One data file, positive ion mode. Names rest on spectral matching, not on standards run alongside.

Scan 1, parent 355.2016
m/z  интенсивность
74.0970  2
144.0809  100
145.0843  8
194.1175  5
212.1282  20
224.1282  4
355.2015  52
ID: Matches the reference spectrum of Yohimbine. Formula C21H26N2O3, ion [M+H]+, structure COC(=O)C1C(O)CCC2CN3CCc4c([nH]c5ccccc45)C3CC21. No standard was run, so an isomer is possible. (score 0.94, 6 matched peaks). It comes off at 3.5 min.
Assigned peaks: 355.2015: C21H27N2O3+ (precursor); 224.1282: C12H18NO3+; 212.1282: C11H18NO3+; 194.1175: C11H16NO2+; 144.0809: C10H10N+

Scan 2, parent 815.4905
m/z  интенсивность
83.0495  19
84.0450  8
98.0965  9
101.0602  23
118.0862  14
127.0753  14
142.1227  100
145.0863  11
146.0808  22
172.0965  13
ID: Ion C41H71N2O14+, likely [M+H]+ of C41H70N2O14; structure open. Likely class: Organooxygen compounds. It comes off at 3.5 min.
Assigned peaks: 172.0965: C8H14NO3+; 146.0808: C6H12NO3+; 145.0863: C7H13O3+; 142.1227: C8H16NO+; 127.0753: C7H11O2+; 118.0862: C5H12NO2+; 101.0602: C5H9O2+; 98.0965: C6H12N+; 84.0450: C4H6NO+; 83.0495: C5H7O+
Candidates for C41H70N2O14 [M+H]+, with the chance of each: COC1C(O)CC(=O)OC(C)CC=CC=CC(OC2CCC(N(C)C)C(C)O2)C(C)CC(CC=O)C1OC1OC(C)C(OC2CC(C)(O)C(O)C(C)O2)C(N)C1O (in silico) 0.17; COC1C(O)CC(=O)OC(C)CC=CC=CC(OC2CCC(N)C(C)O2)C(C)CC(CC=O)C1OC1OC(C)C(OC2CC(C)(O)C(O)C(C)O2)C(N(C)C)C1O 0.04; none of these 0.79

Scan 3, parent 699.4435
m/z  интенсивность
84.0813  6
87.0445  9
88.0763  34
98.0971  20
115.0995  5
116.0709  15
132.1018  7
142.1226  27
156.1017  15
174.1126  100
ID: [M+H]+ of C36H62N2O11; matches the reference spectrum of COC1C(O)CC(=O)OC(C)CC=CC=CC(OC2CCC(N(C)C)C(C)O2)C(C)CC(CC=O)C1OC1OC(C)C(O)C(N(C)C)C1O. Isomers are not excluded. It comes off at 3.5 min.
Assigned peaks: 174.1126: C8H16NO3+; 156.1017: C8H14NO2+; 142.1226: C8H16NO+; 132.1018: C6H14NO2+; 116.0709: C5H10NO2+; 98.0971: C6H12N+; 88.0763: C4H10NO+; 84.0813: C5H10N+

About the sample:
Instrument: Q Exactive HF
Preparation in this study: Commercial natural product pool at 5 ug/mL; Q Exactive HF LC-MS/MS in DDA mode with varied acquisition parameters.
Material: commercial natural products pool
Method: DDA, isolation window setting 3
Dose: 5 ug/mL
Project: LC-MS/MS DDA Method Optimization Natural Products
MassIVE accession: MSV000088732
